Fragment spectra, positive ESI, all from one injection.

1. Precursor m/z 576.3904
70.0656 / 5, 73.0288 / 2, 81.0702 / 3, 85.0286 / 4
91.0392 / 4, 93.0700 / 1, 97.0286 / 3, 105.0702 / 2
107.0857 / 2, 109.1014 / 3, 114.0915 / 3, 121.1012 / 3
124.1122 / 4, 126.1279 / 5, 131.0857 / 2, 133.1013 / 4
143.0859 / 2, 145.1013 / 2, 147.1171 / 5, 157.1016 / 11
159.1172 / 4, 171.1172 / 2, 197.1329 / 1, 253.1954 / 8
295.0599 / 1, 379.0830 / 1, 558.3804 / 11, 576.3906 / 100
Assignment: Ion formula C33H54NO7+; adduct and structure open. It comes off at 511 s.
Peak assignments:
70.0656 = C4H8N+
73.0288 = C3H5O2+
81.0702 = C6H9+
85.0286 = C4H5O2+
91.0392 = C3H7O3+
93.0700 = C7H9+
97.0286 = C5H5O2+
105.0702 = C8H9+
107.0857 = C8H11+
109.1014 = C8H13+
114.0915 = C6H12NO+
121.1012 = C9H13+
124.1122 = C8H14N+
126.1279 = C8H16N+
131.0857 = C10H11+
133.1013 = C10H13+
143.0859 = C11H11+
145.1013 = C11H13+
147.1171 = C11H15+
157.1016 = C12H13+
159.1172 = C12H15+
171.1172 = C13H15+
197.1329 = C15H17+
253.1954 = C19H25+
558.3804 = C33H52NO6+ loss of H2O
576.3906 = C33H54NO7+ precursor

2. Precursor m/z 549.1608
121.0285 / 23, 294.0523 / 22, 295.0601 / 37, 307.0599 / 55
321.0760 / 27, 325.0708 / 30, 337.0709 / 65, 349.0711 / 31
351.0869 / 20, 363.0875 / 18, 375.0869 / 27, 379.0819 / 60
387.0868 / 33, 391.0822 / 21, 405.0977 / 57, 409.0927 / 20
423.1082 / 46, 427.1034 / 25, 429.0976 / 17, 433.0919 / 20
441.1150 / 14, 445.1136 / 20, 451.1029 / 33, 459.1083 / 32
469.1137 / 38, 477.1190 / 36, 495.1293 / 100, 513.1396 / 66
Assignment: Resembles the [M+H]+ spectrum of Isoviolanthin (CC1OC(c2c(O)c(C3OC(CO)C(O)C(O)C3O)c3oc(-c4ccc(O)cc4)cc(=O)c3c2O)C(O)C(O)C1O, m/z 579.1708); the precursor differs by -CH2O. That gives C26H28O13 ([M+H]+). It comes off at 512 s.
Peak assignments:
121.0285 = C7H5O2+
294.0523 = C17H10O5+•
295.0601 = C17H11O5+
307.0599 = C18H11O5+
321.0760 = C19H13O5+
325.0708 = C18H13O6+
337.0709 = C19H13O6+
351.0869 = C20H15O6+
387.0868 = C23H15O6+
405.0977 = C23H17O7+
423.1082 = C23H19O8+
427.1034 = C22H19O9+
429.0976 = C25H17O7+
433.0919 = C24H17O8+
445.1136 = C22H21O10+
451.1029 = C24H19O9+ loss of C2H10O4
459.1083 = C26H19O8+ loss of H10O5
469.1137 = C24H21O10+ loss of C2H8O3
477.1190 = C26H21O9+ loss of H8O4
495.1293 = C26H23O10+ loss of 3 H2O
513.1396 = C26H25O11+ loss of 2 H2O

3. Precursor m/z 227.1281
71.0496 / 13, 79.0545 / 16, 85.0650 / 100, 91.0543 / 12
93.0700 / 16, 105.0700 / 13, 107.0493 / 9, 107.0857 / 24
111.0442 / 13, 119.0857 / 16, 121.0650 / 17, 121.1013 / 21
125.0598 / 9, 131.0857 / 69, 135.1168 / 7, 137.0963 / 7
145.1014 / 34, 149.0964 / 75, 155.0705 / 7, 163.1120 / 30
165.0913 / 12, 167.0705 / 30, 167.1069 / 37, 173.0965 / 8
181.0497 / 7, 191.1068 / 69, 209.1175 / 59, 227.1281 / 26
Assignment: C12H18O4, [M+H]+: 12-hydroxyjasmonic acid or an isomer (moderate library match). OCCC=CCC1C(=O)CCC1CC(=O)O. It comes off at 512 s.
Peak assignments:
79.0545 = C6H7+
85.0650 = C5H9O+
91.0543 = C7H7+
93.0700 = C7H9+
105.0700 = C8H9+
107.0493 = C7H7O+
107.0857 = C8H11+
111.0442 = C6H7O2+
119.0857 = C9H11+
121.0650 = C8H9O+
121.1013 = C9H13+
125.0598 = C7H9O2+
131.0857 = C10H11+ loss of C2H8O4
135.1168 = C10H15+ loss of C2H4O4
137.0963 = C9H13O+ loss of C3H6O3
145.1014 = C11H13+ loss of CH6O4
149.0964 = C10H13O+ loss of C2H6O3
155.0705 = C8H11O3+ loss of C4H8O
163.1120 = C11H15O+ loss of CH2O2 + H2O
165.0913 = C10H13O2+ loss of C2H6O2
167.0705 = C9H11O3+ loss of C3H8O
167.1069 = C10H15O2+ loss of C2H4O2
173.0965 = C12H13O+ loss of 3 H2O
191.1068 = C12H15O2+ loss of 2 H2O
209.1175 = C12H17O3+ loss of H2O
227.1281 = C12H19O4+ precursor

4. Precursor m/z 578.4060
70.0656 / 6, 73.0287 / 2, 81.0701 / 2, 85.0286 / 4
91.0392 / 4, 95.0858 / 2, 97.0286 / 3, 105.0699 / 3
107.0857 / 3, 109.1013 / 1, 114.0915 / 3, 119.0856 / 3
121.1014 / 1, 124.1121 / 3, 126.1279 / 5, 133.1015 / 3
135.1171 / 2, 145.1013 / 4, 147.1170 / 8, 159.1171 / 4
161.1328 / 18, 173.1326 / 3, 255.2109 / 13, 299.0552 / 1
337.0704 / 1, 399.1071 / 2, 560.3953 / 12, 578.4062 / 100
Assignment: Ion formula C33H56NO7+; adduct and structure open. It comes off at 514 s.
Peak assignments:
70.0656 = C4H8N+
73.0287 = C3H5O2+
81.0701 = C6H9+
85.0286 = C4H5O2+
91.0392 = C3H7O3+
95.0858 = C7H11+
97.0286 = C5H5O2+
105.0699 = C8H9+
107.0857 = C8H11+
109.1013 = C8H13+
114.0915 = C6H12NO+
119.0856 = C9H11+
121.1014 = C9H13+
124.1121 = C8H14N+
126.1279 = C8H16N+
133.1015 = C10H13+
135.1171 = C10H15+
145.1013 = C11H13+
147.1170 = C11H15+
159.1171 = C12H15+
161.1328 = C12H17+
173.1326 = C13H17+
255.2109 = C19H27+
560.3953 = C33H54NO6+ loss of H2O
578.4062 = C33H56NO7+ precursor

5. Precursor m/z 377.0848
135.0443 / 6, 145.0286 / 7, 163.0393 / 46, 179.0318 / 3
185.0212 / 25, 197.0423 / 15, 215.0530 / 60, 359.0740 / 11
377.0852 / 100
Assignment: Putatively Chlorogenic Acid (C16H18O9, [M+Na]+): O=C(C=Cc1ccc(O)c(O)c1)OC1CC(O)(C(=O)O)CC(O)C1O. It comes off at 516 s.
Peak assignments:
163.0393 = C9H7O3+ caffeoyl acylium
185.0212 = C9H6NaO3+
197.0423 = C7H10NaO5+
215.0530 = C7H12NaO6+
359.0740 = C16H16NaO8+ loss of H2O
377.0852 = C16H18NaO9+ precursor

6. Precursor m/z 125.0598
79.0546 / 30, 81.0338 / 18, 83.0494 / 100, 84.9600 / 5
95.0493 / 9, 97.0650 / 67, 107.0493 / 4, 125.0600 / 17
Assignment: Ion formula C7H9O2+; adduct and structure open. It comes off at 517 s.
Peak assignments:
79.0546 = C6H7+ loss of CH2O2
81.0338 = C5H5O+ loss of C2H4O
83.0494 = C5H7O+ loss of C2H2O
95.0493 = C6H7O+ loss of CH2O
97.0650 = C6H9O+ loss of CO
107.0493 = C7H7O+ loss of H2O
125.0600 = C7H9O2+ precursor

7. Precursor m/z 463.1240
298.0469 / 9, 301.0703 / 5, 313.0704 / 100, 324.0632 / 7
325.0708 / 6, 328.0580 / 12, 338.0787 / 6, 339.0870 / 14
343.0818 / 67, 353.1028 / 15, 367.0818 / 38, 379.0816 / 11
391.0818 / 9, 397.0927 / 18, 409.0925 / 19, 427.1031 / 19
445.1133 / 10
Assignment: Isoscoparin, C22H22O11, [M+H]+, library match (level 2). SMILES COc1cc(-c2cc(=O)c3c(O)c(C4OC(CO)C(O)C(O)C4O)c(O)cc3o2)ccc1O. It comes off at 517 s.
Peak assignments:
301.0703 = C16H13O6+
313.0704 = C17H13O6+
325.0708 = C18H13O6+
328.0580 = C17H12O7+•
339.0870 = C19H15O6+
343.0818 = C18H15O7+
353.1028 = C20H17O6+
367.0818 = C20H15O7+ loss of C2H8O4
379.0816 = C21H15O7+ loss of CH8O4
391.0818 = C22H15O7+ loss of H8O4
397.0927 = C21H17O8+ loss of CH6O3
409.0925 = C22H17O8+ loss of 3 H2O
427.1031 = C22H19O9+ loss of 2 H2O
445.1133 = C22H21O10+ loss of H2O

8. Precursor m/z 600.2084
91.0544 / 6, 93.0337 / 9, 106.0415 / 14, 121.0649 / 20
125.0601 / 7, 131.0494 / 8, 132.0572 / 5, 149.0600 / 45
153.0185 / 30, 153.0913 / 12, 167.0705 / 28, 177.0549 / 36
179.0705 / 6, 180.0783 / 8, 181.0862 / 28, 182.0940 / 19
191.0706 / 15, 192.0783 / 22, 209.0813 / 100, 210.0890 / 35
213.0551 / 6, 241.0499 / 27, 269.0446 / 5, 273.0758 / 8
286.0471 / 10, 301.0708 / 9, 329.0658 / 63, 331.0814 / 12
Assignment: Ion C30H34NO12+, likely [M+NH4]+ of C30H30O12; structure open. It comes off at 517 s.
Ranked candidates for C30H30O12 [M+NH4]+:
COc1cc(C(OC)C(COC(C)=O)Oc2c(OC)cc(-c3cc(=O)c4c(O)cc(O)cc4o3)cc2OC)ccc1O (11%)
other (89%)
Peak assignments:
91.0544 = C7H7+
93.0337 = C6H5O+
106.0415 = C7H6O+•
121.0649 = C8H9O+
125.0601 = C7H9O2+
131.0494 = C9H7O+
149.0600 = C9H9O2+
153.0185 = C7H5O4+
153.0913 = C9H13O2+
167.0705 = C9H11O3+
177.0549 = C10H9O3+
179.0705 = C10H11O3+
181.0862 = C10H13O3+
182.0940 = C10H14O3+•
191.0706 = C11H11O3+
192.0783 = C11H12O3+•
209.0813 = C11H13O4+
210.0890 = C11H14O4+•
213.0551 = C13H9O3+
241.0499 = C14H9O4+
269.0446 = C15H9O5+
273.0758 = C15H13O5+
301.0708 = C16H13O6+
329.0658 = C17H13O7+
331.0814 = C17H15O7+

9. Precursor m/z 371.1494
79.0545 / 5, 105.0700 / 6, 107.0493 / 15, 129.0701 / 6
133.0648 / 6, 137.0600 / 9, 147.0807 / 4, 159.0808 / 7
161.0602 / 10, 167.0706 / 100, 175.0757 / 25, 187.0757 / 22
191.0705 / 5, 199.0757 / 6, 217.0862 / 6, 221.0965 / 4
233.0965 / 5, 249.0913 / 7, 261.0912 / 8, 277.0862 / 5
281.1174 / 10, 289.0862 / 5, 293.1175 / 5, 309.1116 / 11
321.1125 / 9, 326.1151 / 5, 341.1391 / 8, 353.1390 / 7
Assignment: Ion formula probably C21H23O6+. It comes off at 518 s.
Peak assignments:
79.0545 = C6H7+
105.0700 = C8H9+
107.0493 = C7H7O+
129.0701 = C10H9+
133.0648 = C9H9O+
137.0600 = C8H9O2+
147.0807 = C10H11O+
159.0808 = C11H11O+
161.0602 = C10H9O2+
167.0706 = C9H11O3+
175.0757 = C11H11O2+
187.0757 = C12H11O2+
191.0705 = C11H11O3+
199.0757 = C13H11O2+
217.0862 = C13H13O3+
221.0965 = C16H13O+
233.0965 = C17H13O+
249.0913 = C17H13O2+
261.0912 = C18H13O2+
277.0862 = C18H13O3+ loss of C3H10O3
281.1174 = C18H17O3+ loss of C3H6O3
289.0862 = C19H13O3+ loss of C2H10O3
293.1175 = C19H17O3+ loss of C2H6O3
309.1116 = C19H17O4+ loss of C2H6O2
321.1125 = C20H17O4+ loss of CH6O2
341.1391 = C20H21O5+ loss of CH2O
353.1390 = C21H21O5+ loss of H2O

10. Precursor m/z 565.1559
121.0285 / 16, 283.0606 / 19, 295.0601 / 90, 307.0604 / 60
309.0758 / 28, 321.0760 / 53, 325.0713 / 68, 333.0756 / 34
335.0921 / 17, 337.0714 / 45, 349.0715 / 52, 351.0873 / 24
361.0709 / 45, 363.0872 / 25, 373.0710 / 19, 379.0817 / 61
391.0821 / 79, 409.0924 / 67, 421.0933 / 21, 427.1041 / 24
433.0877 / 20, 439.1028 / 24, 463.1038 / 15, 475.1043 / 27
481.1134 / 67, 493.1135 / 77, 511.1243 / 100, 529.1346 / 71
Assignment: [M+H]+ of C26H28O14: Schaftoside, O=c1cc(-c2ccc(O)cc2)oc2c(C3OCC(O)C(O)C3O)c(O)c(C3OC(CO)C(O)C(O)C3O)c(O)c12, or an isomer much like it. It comes off at 520 s.
Ranked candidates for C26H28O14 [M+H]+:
Schaftoside, O=c1cc(-c2ccc(O)cc2)oc2c(C3OCC(O)C(O)C3O)c(O)c(C3OC(CO)C(O)C(O)C3O)c(O)c12 (12%)
Isoschaftoside, O=c1cc(-c2ccc(O)cc2)oc2c(C3OC(CO)C(O)C(O)C3O)c(O)c(C3OCC(O)C(O)C3O)c(O)c12 (8%)
O=c1c(C2OCC(O)C(O)C2O)c(-c2ccc(O)cc2)oc2cc(O)c(C3OC(CO)C(O)C(O)C3O)c(O)c12 (4%)
other (76%)
Peak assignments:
121.0285 = C7H5O2+
283.0606 = C16H11O5+
295.0601 = C17H11O5+
307.0604 = C18H11O5+
309.0758 = C18H13O5+
321.0760 = C19H13O5+
325.0713 = C18H13O6+
335.0921 = C20H15O5+
337.0714 = C19H13O6+
351.0873 = C20H15O6+
421.0933 = C23H17O8+
427.1041 = C22H19O9+
439.1028 = C23H19O9+
463.1038 = C25H19O9+
475.1043 = C26H19O9+ loss of H10O5
481.1134 = C25H21O10+ loss of CH8O4
493.1135 = C26H21O10+ loss of H8O4
511.1243 = C26H23O11+ loss of 3 H2O
529.1346 = C26H25O12+ loss of 2 H2O

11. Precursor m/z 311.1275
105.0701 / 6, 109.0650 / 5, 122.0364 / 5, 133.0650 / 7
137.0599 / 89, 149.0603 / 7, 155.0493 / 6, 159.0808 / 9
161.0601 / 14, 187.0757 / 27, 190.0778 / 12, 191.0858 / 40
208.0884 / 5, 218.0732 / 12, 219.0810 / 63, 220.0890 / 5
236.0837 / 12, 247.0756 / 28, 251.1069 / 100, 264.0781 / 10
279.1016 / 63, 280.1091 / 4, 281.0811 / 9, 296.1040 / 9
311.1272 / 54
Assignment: Ion formula C19H19O4+; adduct and structure open. It comes off at 520 s.
Peak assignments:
105.0701 = C8H9+
109.0650 = C7H9O+
133.0650 = C9H9O+
137.0599 = C8H9O2+
149.0603 = C9H9O2+
155.0493 = C11H7O+
159.0808 = C11H11O+
161.0601 = C10H9O2+
187.0757 = C12H11O2+
190.0778 = C15H10+•
191.0858 = C15H11+
218.0732 = C16H10O+•
219.0810 = C16H11O+ loss of C3H8O3
236.0837 = C16H12O2+•
247.0756 = C17H11O2+ loss of C2H8O2
251.1069 = C17H15O2+ loss of C2H4O2
279.1016 = C18H15O3+ loss of CH4O
281.0811 = C17H13O4+ loss of C2H6
311.1272 = C19H19O4+ precursor

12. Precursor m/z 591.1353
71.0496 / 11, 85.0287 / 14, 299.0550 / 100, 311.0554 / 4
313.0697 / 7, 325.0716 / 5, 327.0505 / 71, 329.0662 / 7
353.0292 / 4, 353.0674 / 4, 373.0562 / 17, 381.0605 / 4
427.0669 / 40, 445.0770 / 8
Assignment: Ion C27H27O15+, likely [M+H]+ of C27H26O15; structure open. It comes off at 522 s.
Peak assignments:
71.0496 = C4H7O+
85.0287 = C4H5O2+
299.0550 = C16H11O6+
311.0554 = C17H11O6+
313.0697 = C17H13O6+
325.0716 = C18H13O6+
327.0505 = C17H11O7+
329.0662 = C17H13O7+
353.0674 = C19H13O7+
373.0562 = C18H13O9+
381.0605 = C20H13O8+
427.0669 = C21H15O10+
445.0770 = C21H17O11+

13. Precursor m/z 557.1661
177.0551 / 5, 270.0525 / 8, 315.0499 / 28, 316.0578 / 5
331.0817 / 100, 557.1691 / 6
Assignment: Formula only (level 4): ion C28H29O12+; adduct uncertain. It comes off at 522 s.
Peak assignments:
177.0551 = C10H9O3+
315.0499 = C16H11O7+
331.0817 = C17H15O7+
557.1691 = C28H29O12+ precursor

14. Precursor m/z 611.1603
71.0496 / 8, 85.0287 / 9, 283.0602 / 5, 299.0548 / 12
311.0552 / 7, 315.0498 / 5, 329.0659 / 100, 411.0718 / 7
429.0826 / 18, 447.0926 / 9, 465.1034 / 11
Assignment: Ion formula C27H31O16+; adduct and structure open. It comes off at 525 s.
Peak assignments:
71.0496 = C4H7O+
85.0287 = C4H5O2+
283.0602 = C16H11O5+
299.0548 = C16H11O6+
311.0552 = C17H11O6+
315.0498 = C16H11O7+
329.0659 = C17H13O7+
429.0826 = C21H17O10+
447.0926 = C21H19O11+
465.1034 = C21H21O12+

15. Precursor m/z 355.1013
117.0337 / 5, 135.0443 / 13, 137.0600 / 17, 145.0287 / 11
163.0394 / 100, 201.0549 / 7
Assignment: [M+H]+ of Chlorogenic Acid (C16H18O9); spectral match. O=C(C=Cc1ccc(O)c(O)c1)OC1CC(O)(C(=O)O)CC(O)C1O The spectrum does not separate it from Cryptochlorogenic acid (O=C(C=Cc1ccc(O)c(O)c1)OC1C(O)CC(O)(C(=O)O)CC1O). It comes off at 527 s.
Peak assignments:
117.0337 = C8H5O+
135.0443 = C8H7O2+
145.0287 = C9H5O2+
163.0394 = C9H7O3+

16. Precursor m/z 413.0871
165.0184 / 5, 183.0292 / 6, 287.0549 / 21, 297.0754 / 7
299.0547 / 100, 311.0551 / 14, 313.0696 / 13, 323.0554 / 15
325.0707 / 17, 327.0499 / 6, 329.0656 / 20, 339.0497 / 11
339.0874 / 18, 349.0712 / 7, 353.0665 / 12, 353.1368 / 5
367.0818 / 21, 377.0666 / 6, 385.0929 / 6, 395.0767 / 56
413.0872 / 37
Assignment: Ion formula C21H17O9+; adduct and structure open. It comes off at 533 s.
Peak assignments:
165.0184 = C8H5O4+
183.0292 = C8H7O5+
287.0549 = C15H11O6+
297.0754 = C17H13O5+
299.0547 = C16H11O6+
311.0551 = C17H11O6+
313.0696 = C17H13O6+
323.0554 = C18H11O6+ loss of C3H6O3
325.0707 = C18H13O6+ loss of C3H4O3
327.0499 = C17H11O7+ loss of C4H6O2
329.0656 = C17H13O7+ loss of C4H4O2
339.0497 = C18H11O7+ loss of C3H6O2
339.0874 = C19H15O6+ loss of C2H2O3
349.0712 = C20H13O6+ loss of CH2O2 + H2O
353.0665 = C19H13O7+ loss of C2H4O2
367.0818 = C20H15O7+ loss of CH2O2
377.0666 = C21H13O7+ loss of 2 H2O
385.0929 = C20H17O8+ loss of CO
395.0767 = C21H15O8+ loss of H2O
413.0872 = C21H17O9+ precursor

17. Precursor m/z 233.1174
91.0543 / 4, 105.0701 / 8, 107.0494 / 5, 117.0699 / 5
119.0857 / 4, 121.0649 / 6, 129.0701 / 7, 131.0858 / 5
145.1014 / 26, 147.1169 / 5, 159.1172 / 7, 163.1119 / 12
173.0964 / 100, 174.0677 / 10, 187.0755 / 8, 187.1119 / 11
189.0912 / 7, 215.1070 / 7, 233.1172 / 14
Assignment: Ion formula C14H17O3+; adduct and structure open. It comes off at 533 s.
Peak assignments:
91.0543 = C7H7+
105.0701 = C8H9+
107.0494 = C7H7O+
117.0699 = C9H9+
119.0857 = C9H11+
121.0649 = C8H9O+
129.0701 = C10H9+
131.0858 = C10H11+
145.1014 = C11H13+ loss of C3H4O3
147.1169 = C11H15+ loss of C3H2O3
159.1172 = C12H15+ loss of C2H2O3
163.1119 = C11H15O+ loss of C3H2O2
173.0964 = C12H13O+ loss of C2H4O2
187.0755 = C12H11O2+ loss of C2H6O
187.1119 = C13H15O+ loss of CH2O2
189.0912 = C12H13O2+ loss of C2H4O
215.1070 = C14H15O2+ loss of H2O
233.1172 = C14H17O3+ precursor

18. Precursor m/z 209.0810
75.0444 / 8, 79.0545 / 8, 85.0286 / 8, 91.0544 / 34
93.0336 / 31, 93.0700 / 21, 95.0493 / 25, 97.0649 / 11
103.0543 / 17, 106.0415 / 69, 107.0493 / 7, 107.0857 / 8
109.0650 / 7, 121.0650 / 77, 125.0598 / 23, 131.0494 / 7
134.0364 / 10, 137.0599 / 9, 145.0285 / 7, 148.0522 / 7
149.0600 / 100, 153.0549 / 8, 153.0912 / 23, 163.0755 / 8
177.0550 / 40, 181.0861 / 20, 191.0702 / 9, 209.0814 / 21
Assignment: Ion formula C11H13O4+; adduct and structure open. It comes off at 536 s.
Peak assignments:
75.0444 = C3H7O2+
79.0545 = C6H7+
85.0286 = C4H5O2+
91.0544 = C7H7+
93.0336 = C6H5O+
93.0700 = C7H9+
95.0493 = C6H7O+
97.0649 = C6H9O+
103.0543 = C8H7+
106.0415 = C7H6O+•
107.0493 = C7H7O+
107.0857 = C8H11+
109.0650 = C7H9O+
121.0650 = C8H9O+ loss of C3H4O3
125.0598 = C7H9O2+ loss of C4H4O2
131.0494 = C9H7O+ loss of C2H6O3
134.0364 = C8H6O2+•
137.0599 = C8H9O2+ loss of C3H4O2
145.0285 = C9H5O2+ loss of C2H8O2
149.0600 = C9H9O2+ loss of C2H4O2
153.0549 = C8H9O3+ loss of C3H4O
153.0912 = C9H13O2+ loss of C2O2
163.0755 = C10H11O2+ loss of CH2O2
177.0550 = C10H9O3+ loss of CH4O
181.0861 = C10H13O3+ loss of CO
191.0702 = C11H11O3+ loss of H2O
209.0814 = C11H13O4+ precursor

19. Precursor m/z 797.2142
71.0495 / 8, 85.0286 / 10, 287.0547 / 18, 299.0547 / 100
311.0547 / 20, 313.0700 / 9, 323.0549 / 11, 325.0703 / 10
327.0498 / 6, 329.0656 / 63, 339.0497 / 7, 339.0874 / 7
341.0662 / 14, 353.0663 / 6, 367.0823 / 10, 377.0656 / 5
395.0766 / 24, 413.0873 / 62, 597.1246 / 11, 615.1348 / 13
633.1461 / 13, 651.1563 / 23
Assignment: Ion C35H41O21+, likely [M+H]+ of C35H40O21; structure open. It comes off at 536 s.
Peak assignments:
71.0495 = C4H7O+
85.0286 = C4H5O2+
287.0547 = C15H11O6+
299.0547 = C16H11O6+
311.0547 = C17H11O6+
313.0700 = C17H13O6+
323.0549 = C18H11O6+
325.0703 = C18H13O6+
327.0498 = C17H11O7+
329.0656 = C17H13O7+
339.0497 = C18H11O7+
339.0874 = C19H15O6+
341.0662 = C18H13O7+
353.0663 = C19H13O7+
367.0823 = C20H15O7+
377.0656 = C21H13O7+
395.0766 = C21H15O8+
413.0873 = C21H17O9+
615.1348 = C29H27O15+
633.1461 = C29H29O16+
651.1563 = C29H31O17+

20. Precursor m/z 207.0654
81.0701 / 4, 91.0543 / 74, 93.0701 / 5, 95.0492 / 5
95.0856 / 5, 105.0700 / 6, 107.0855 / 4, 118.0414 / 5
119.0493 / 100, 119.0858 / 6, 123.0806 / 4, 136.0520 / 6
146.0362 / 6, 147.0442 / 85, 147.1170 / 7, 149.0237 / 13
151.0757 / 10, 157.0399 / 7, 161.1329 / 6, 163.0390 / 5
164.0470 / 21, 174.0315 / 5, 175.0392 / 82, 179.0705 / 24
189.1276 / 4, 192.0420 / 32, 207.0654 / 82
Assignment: Ion formula C11H11O4+; adduct and structure open. It comes off at 537 s.
Peak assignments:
91.0543 = C7H7+
93.0701 = C7H9+
95.0492 = C6H7O+
105.0700 = C8H9+
107.0855 = C8H11+ loss of C3O4
119.0493 = C8H7O+ loss of C3H4O3
119.0858 = C9H11+ loss of C2O4
123.0806 = C8H11O+ loss of C3O3
147.0442 = C9H7O2+ loss of C2H4O2
149.0237 = C8H5O3+ loss of C3H6O
151.0757 = C9H11O2+ loss of C2O2
163.0390 = C9H7O3+ loss of C2H4O
164.0470 = C9H8O3+•
175.0392 = C10H7O3+ loss of CH4O
179.0705 = C10H11O3+ loss of CO
192.0420 = C10H8O4+•
207.0654 = C11H11O4+ precursor

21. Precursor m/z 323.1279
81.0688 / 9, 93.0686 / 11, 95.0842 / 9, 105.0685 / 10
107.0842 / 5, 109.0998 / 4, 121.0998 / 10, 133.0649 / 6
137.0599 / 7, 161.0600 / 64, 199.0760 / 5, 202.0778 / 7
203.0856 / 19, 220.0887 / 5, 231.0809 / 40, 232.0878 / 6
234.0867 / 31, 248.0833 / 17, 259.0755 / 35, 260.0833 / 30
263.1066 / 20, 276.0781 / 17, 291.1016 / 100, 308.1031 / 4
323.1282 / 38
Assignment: Ion formula C20H19O4+; adduct and structure open. It comes off at 537 s.
Peak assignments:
133.0649 = C9H9O+
137.0599 = C8H9O2+
161.0600 = C10H9O2+
199.0760 = C13H11O2+
203.0856 = C16H11+
231.0809 = C17H11O+ loss of C3H8O3
248.0833 = C17H12O2+•
259.0755 = C18H11O2+ loss of C2H8O2
260.0833 = C18H12O2+•
263.1066 = C18H15O2+ loss of C2H4O2
276.0781 = C18H12O3+•
291.1016 = C19H15O3+ loss of CH4O
323.1282 = C20H19O4+ precursor

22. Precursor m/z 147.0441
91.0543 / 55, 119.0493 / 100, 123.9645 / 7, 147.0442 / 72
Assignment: Ion formula C9H7O2+; adduct and structure open. Possibly formed in the source. It comes off at 538 s.
Peak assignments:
91.0543 = C7H7+ loss of C2O2
119.0493 = C8H7O+ loss of CO
147.0442 = C9H7O2+ precursor

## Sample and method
Study organism: Solanum lycopersicum
Mass spectrometer: Q Exactive
Study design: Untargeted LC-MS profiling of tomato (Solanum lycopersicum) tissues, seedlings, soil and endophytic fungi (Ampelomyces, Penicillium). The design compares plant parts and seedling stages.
Material: soil
Extract: methanol-water (1:1)
Method: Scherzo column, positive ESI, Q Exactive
Study: Tomato Endophyte Positive Mode
Repository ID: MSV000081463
